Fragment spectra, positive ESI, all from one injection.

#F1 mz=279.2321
strong (>30%): 67.0546 [C5H7+] 81.0701 [C6H9+] 95.0856 [C7H11+] 109.1014 [C8H13+] 123.1171 [C9H15+]
medium (5-30%): 55.0548 [C4H7+] 69.0703 [C5H9+] 79.0545 [C6H7+] 82.0734 83.0857 [C6H11+] 93.0701 [C7H9+] 96.0889 97.1013 [C7H13+] 107.0857 [C8H11+] 110.1046 121.1015 [C9H13+] 133.1017 [C10H13+] 135.1171 [C10H15+] 137.1329 [C10H17+] 147.1173 [C11H15+] 149.0238 243.2111 [C18H27+] 261.2217 [C18H29O+] 279.2324 [C18H31O2+ precursor]
weak (<5%): 57.0704 64.9779 68.0580 91.8885 105.0701 119.0858 123.0808 [C8H11O+] 124.1206 161.1327 187.1488 209.1543 223.1693
Composition C18H31O2+; not identified further. Eluted at 6.4 min.

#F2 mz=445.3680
strong (>30%): 165.0913 [C10H13O2+]
medium (5-30%): 136.0761 165.0550 [C9H9O3+] 166.0945 182.0817 203.1073 [C13H15O2+]
weak (<5%): 57.0704 69.0703 73.0471 81.0701 83.0857 91.0575 95.0855 97.1014 109.1014 111.0807 111.1170 123.0443 123.1171 137.0965 149.0453 149.0963 [C10H13O+] 149.1327 167.0557 177.0914 [C11H13O2+] 189.0917 191.1071 205.1227 217.1222 221.1171 231.1384 293.2842 359.0281 360.0313 379.2821 427.3575
Composition C29H49O3+; not identified further. Eluted at 6.4 min.
Possible structures for C29H48O3 [M+H]+ (probability): Cc1c(C)c2c(c(C)c1O)CC(=O)C(C)(CCCC(C)CCCC(C)CCCC(C)C)O2: 0.21 | Cc1c(C)c2c(c(C)c1O)CCC(C=O)(CCCC(C)CCCC(C)CCCC(C)C)O2 (in silico): 0.03 | none of these: 0.76

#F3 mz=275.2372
strong (>30%): 81.0337 [C5H5O+] 95.0492 [C6H7O+]
medium (5-30%): 67.0546 [C5H7+] 69.0703 [C5H9+] 79.0545 [C6H7+] 81.0701 [C6H9+] 93.0700 [C7H9+] 95.0856 [C7H11+] 96.0526 107.0493 [C7H7O+] 157.0496 275.2371 [C19H31O+ precursor]
weak (<5%): 55.0547 57.0704 [C4H9+] 69.0339 82.0371 83.0495 83.0857 [C6H11+] 88.0758 91.0541 91.8889 97.1012 105.0700 106.0864 107.0857 109.0651 109.1016 119.0860 [C9H11+] 121.0653 121.1014 [C9H13+] 123.0807 123.1171 133.1015 [C10H13+] 135.1174 145.1013 149.1324
Composition C19H31O+; not identified further. Eluted at 6.4 min.

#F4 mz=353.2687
strong (>30%): 81.0337 [C5H5O+] 81.0702 [C6H9+] 95.0492 [C6H7O+] 95.0856 [C7H11+] 113.0599 [C6H9O2+] 275.2372 [C19H31O+]
medium (5-30%): 55.0548 [C4H7+] 67.0546 [C5H7+] 69.0702 [C5H9+] 79.0544 [C6H7+] 83.0857 [C6H11+] 87.0442 [C4H7O2+] 90.9768 93.0701 [C7H9+] 96.0525 97.1013 [C7H13+] 107.0493 [C7H7O+] 109.1015 [C8H13+] 114.0632 121.1014 [C9H13+] 123.1170 [C9H15+] 135.1173 [C10H15+] 276.2407 277.2171 [C18H29O2+] 293.2477 [C19H33O2+] 294.2516
weak (<5%): 55.0184 [C3H3O+] 69.0340 71.0860 80.9482 91.0543 107.0857 [C8H11+] 133.1015 149.1327 [C11H17+] 230.1406 353.2669 [C21H37O4+ precursor]
Composition C21H37O4+; not identified further. Eluted at 6.4 min.

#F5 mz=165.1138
strong (>30%): 107.0606 [C6H7N2+] 124.0873 [C6H10N3+] 148.0872 [C8H10N3+]
medium (5-30%): 59.0609 [C2H7N2+] 83.0606 [C4H7N2+] 84.9599 120.0811 125.0712 165.1137 [C8H13N4+ precursor]
weak (<5%): 66.0342 95.0490 102.9705 108.0638 109.1016 110.0717 121.0841 125.0825 125.0905 149.0711 149.0904
Composition C8H13N4+; not identified further. Eluted at 6.5 min.

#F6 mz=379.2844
strong (>30%): 67.0546 [C5H7+] 81.0337 [C5H5O+] 81.0701 [C6H9+] 95.0492 [C6H7O+] 95.0856 [C7H11+] 113.0599 [C6H9O2+] 121.1014 [C9H13+]
medium (5-30%): 55.0548 [C4H7+] 69.0339 [C4H5O+] 69.0703 [C5H9+] 79.0545 [C6H7+] 83.0857 [C6H11+] 87.0442 [C4H7O2+] 91.0543 [C7H7+] 93.0700 [C7H9+] 105.0701 [C8H9+] 107.0493 [C7H7O+] 107.0857 [C8H11+] 109.1014 [C8H13+] 117.0701 [C9H9+] 119.0858 [C9H11+] 121.0651 [C8H9O+] 123.1170 [C9H15+] 131.0859 [C10H11+] 133.1015 [C10H13+] 135.0808 [C9H11O+] 135.1171 [C10H15+] 137.1329 [C10H17+] 145.1015 [C11H13+] 147.1172 [C11H15+] 149.1328 [C11H17+] 161.1326 [C12H17+] 171.1170 [C13H15+] 205.1591 [C14H21O+] 219.2109 [C16H27+] 301.2529 [C21H33O+]
Tentative composition C23H39O4+. Eluted at 6.5 min.

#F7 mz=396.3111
strong (>30%): 67.0546 [C5H7+] 81.0337 [C5H5O+] 81.0701 [C6H9+] 95.0493 [C6H7O+] 95.0856 [C7H11+] 113.0599 [C6H9O2+] 121.1015 [C9H13+] 301.2530 [C21H33O+]
medium (5-30%): 55.0548 [C4H7+] 69.0339 [C4H5O+] 69.0703 [C5H9+] 79.0545 [C6H7+] 83.0857 [C6H11+] 87.0442 [C4H7O2+] 91.0543 [C7H7+] 93.0700 [C7H9+] 105.0701 [C8H9+] 107.0493 [C7H7O+] 107.0857 [C8H11+] 109.1014 [C8H13+] 117.0701 [C9H9+] 119.0858 [C9H11+] 123.1171 [C9H15+] 131.0859 [C10H11+] 133.1015 [C10H13+] 135.1172 [C10H15+] 137.1328 [C10H17+] 145.1015 [C11H13+] 147.1172 [C11H15+] 149.1328 [C11H17+] 161.1327 [C12H17+] 171.1173 [C13H15+] 205.1590 [C14H21O+] 219.2109 [C16H27+] 283.2424 [C21H31+] 302.2568
Composition C23H42NO4+; not identified further. Eluted at 6.5 min.

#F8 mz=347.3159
strong (>30%): 57.0341 [C3H5O+] 75.0444 [C3H7O2+] 97.1014 [C7H13+]
medium (5-30%): 55.0548 [C4H7+] 57.0705 [C4H9+] 64.9779 69.0703 [C5H9+] 71.0859 [C5H11+] 83.0857 [C6H11+] 93.0548 [C3H9O3+] 111.1170 [C8H15+]
weak (<5%): 58.0374 63.0376 64.9092 81.0702 [C6H9+] 85.1013 87.0443 [C4H7O2+] 90.9768 90.9948 91.8889 110.9282 113.0599 [C6H9O2+] 193.8707 211.1810 235.9215 244.2173
Ion C20H43O4+, likely [M+H]+ of C20H42O4; structure open. Eluted at 6.5 min.
Possible structures for C20H42O4 [M+H]+ (probability): 3-(2-hydroxyheptadecoxy)propane-1,2-diol, CCCCCCCCCCCCCCCC(O)COCC(O)CO: 0.05 | 1-O-(2R-methoxy-hexadecyl)-glycerol, CCCCCCCCCCCCCCC(COCC(O)CO)OC: 0.05 | none of these: 0.90

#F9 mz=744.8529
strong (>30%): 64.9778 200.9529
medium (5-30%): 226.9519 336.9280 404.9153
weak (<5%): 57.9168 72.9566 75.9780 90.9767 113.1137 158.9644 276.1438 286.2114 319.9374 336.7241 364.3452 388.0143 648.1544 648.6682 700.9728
Unknown. Eluted at 6.5 min.

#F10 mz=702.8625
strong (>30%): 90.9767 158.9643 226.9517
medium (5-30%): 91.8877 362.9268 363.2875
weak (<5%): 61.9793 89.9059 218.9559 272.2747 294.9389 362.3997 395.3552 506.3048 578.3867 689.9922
Not annotated. Eluted at 6.6 min.

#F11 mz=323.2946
strong (>30%): 95.0857 [C7H11+] 323.2947 [C21H39O2+ precursor]
medium (5-30%): 55.0548 [C4H7+] 57.0704 [C4H9+] 67.0546 [C5H7+] 69.0338 [C4H5O+] 69.0703 [C5H9+] 71.0859 [C5H11+] 79.0545 [C6H7+] 81.0337 [C5H5O+] 81.0701 [C6H9+] 83.0857 [C6H11+] 87.0442 [C4H7O2+] 91.0543 [C7H7+] 93.0700 [C7H9+] 97.1014 [C7H13+] 105.0701 [C8H9+] 107.0858 [C8H11+] 109.1014 [C8H13+] 111.1170 [C8H15+] 113.0599 [C6H9O2+] 119.0859 [C9H11+] 121.1013 [C9H13+] 133.1016 [C10H13+] 135.1172 [C10H15+] 149.1326 [C11H17+] 305.2841 [C21H37O+]
weak (<5%): 85.1014 [C6H13+] 95.0492 [C6H7O+] 96.0890 97.0650 [C6H9O+] 123.1172 [C9H15+] 147.1172 [C11H15+] 161.1325 [C12H17+] 287.2739 [C21H35+] 306.2884
Composition C21H39O2+; not identified further. Eluted at 6.6 min.

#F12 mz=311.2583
strong (>30%): 67.0546 [C5H7+] 69.0703 [C5H9+] 71.0859 [C5H11+] 81.0701 [C6H9+] 95.0857 [C7H11+] 109.1014 [C8H13+] 121.1016 [C9H13+] 139.1123 [C9H15O+] 279.2321 [C18H31O2+]
medium (5-30%): 55.0184 [C3H3O+] 55.0547 [C4H7+] 57.0704 [C4H9+] 79.0546 [C6H7+] 83.0493 [C5H7O+] 83.0857 [C6H11+] 93.0700 [C7H9+] 97.0650 [C6H9O+] 97.1014 [C7H13+] 99.0807 [C6H11O+] 107.0857 [C8H11+] 123.1171 [C9H15+] 135.1172 [C10H15+] 147.1171 [C11H15+] 149.0965 [C10H13O+] 149.1329 [C11H17+] 151.1485 [C11H19+] 153.1274 [C10H17O+] 163.1120 [C11H15O+] 183.1385 [C11H19O2+] 233.2267 [C17H29+] 243.2110 [C18H27+] 251.2373 [C17H31O+] 261.2215 [C18H29O+] 270.2793 280.2358 311.2573 [C19H35O3+ precursor]
Composition C19H35O3+; not identified further. Class: Fatty Acyls. Eluted at 6.6 min.

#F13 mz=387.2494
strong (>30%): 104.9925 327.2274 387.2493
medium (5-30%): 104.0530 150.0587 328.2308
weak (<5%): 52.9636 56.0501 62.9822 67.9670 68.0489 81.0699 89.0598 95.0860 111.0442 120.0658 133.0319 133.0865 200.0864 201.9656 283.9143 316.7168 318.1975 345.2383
Not annotated. Eluted at 6.6 min.

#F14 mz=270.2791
strong (>30%): 270.2794 [C17H36NO+ precursor]
medium (5-30%): 57.0704 [C4H9+] 60.0449 [C2H6NO+] 71.0859 [C5H11+] 158.1541 [C9H20NO+] 230.1403
weak (<5%): 56.9514 58.9608 69.0702 [C5H9+] 72.0892 124.0874 135.0032 148.0872 159.1577 189.1141
Ion C17H36NO+, likely [M+H]+ of C17H35NO; structure open. Eluted at 6.6 min.
Possible structures for C17H35NO [M+H]+ (probability): N,N-bis(2-ethylhexyl)formamide, CCCCC(CC)CN(C=O)CC(CC)CCCC: 0.28 | N,N-dioctylformamide, CCCCCCCCN(C=O)CCCCCCCC: 0.06 | N-octylnonanamide, CCCCCCCCNC(=O)CCCCCCCC: 0.04 | none of these: 0.62

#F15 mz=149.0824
strong (>30%): 67.0295 [C3H3N2+]
medium (5-30%): 107.0606 [C6H7N2+] 108.0683 109.0762 [C6H9N2+] 149.0824 [C7H9N4+ precursor]
weak (<5%): 56.0500 64.9277 66.0342 68.0265 68.0329 68.0497 82.0528 104.0530 108.0558 [C5H6N3+] 108.9044 109.0636 109.0723 110.0716 110.0840 111.0793 122.0715 123.9648 124.9680 125.0710 128.0196 134.0717 140.0822
Composition C7H9N4+; not identified further. Eluted at 6.6 min.

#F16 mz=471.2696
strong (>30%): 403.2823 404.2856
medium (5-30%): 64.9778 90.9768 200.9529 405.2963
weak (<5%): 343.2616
Not annotated. Eluted at 6.6 min.

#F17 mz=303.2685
strong (>30%): 67.0547 [C5H7+] 69.0703 [C5H9+] 81.0337 [C5H5O+] 81.0701 [C6H9+] 83.0857 [C6H11+] 93.0700 [C7H9+] 95.0856 [C7H11+] 121.1014 [C9H13+] 303.2686 [C21H35O+ precursor]
medium (5-30%): 55.0548 [C4H7+] 57.0704 [C4H9+] 71.0859 [C5H11+] 79.0545 [C6H7+] 83.0493 [C5H7O+] 91.0543 [C7H7+] 95.0492 [C6H7O+] 97.0649 [C6H9O+] 97.1013 [C7H13+] 105.0701 [C8H9+] 107.0857 [C8H11+] 109.1014 [C8H13+] 117.0701 [C9H9+] 119.0858 [C9H11+] 121.0651 [C8H9O+] 123.0807 [C8H11O+] 123.1171 [C9H15+] 131.0859 [C10H11+] 133.1016 [C10H13+] 135.1172 [C10H15+] 137.0966 [C9H13O+] 145.1015 [C11H13+] 147.1171 [C11H15+] 149.1328 [C11H17+] 159.1170 [C12H15+] 173.1329 [C13H17+] 285.2580 [C21H33+]
Composition C21H35O+; not identified further. Eluted at 6.7 min.

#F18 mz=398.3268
strong (>30%): 67.0547 [C5H7+] 69.0703 [C5H9+] 81.0337 [C5H5O+] 81.0701 [C6H9+] 83.0857 [C6H11+] 93.0700 [C7H9+] 95.0856 [C7H11+] 97.1013 [C7H13+] 109.1014 [C8H13+] 119.0858 [C9H11+] 121.1015 [C9H13+] 133.1016 [C10H13+] 135.1172 [C10H15+] 303.2686 [C21H35O+] 321.2792 [C21H37O2+]
medium (5-30%): 55.0548 [C4H7+] 57.0704 [C4H9+] 79.0545 [C6H7+] 91.0543 [C7H7+] 95.0492 [C6H7O+] 105.0701 [C8H9+] 107.0857 [C8H11+] 121.0651 [C8H9O+] 123.0807 [C8H11O+] 123.1171 [C9H15+] 131.0860 [C10H11+] 137.0965 [C9H13O+] 145.1016 [C11H13+] 147.1172 [C11H15+] 149.1328 [C11H17+] 159.1170 [C12H15+] 161.1326 [C12H17+] 173.1329 [C13H17+] 187.1486 [C14H19+] 285.2579 [C21H33+] 304.2719
Ion C23H44NO4+, likely [M+NH4]+ of C23H40O4; structure open. Eluted at 6.7 min.
Possible structures for C23H40O4 [M+NH4]+ (probability): Persin, CCCCCC=CCC=CCCCCCCCC(=O)CC(O)COC(C)=O: 0.20 | none of these: 0.80

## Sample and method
Organism or sample type: Homo sapiens
MS platform: Q Exactive
Preparation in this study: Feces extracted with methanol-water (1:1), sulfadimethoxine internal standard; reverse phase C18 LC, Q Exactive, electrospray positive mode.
This injection: extract: methanol-water (1:1); material: feces; material form: aqueous; method: Q Exactive, C18 reverse phase, positive mode; treatment: omnivore diet
Data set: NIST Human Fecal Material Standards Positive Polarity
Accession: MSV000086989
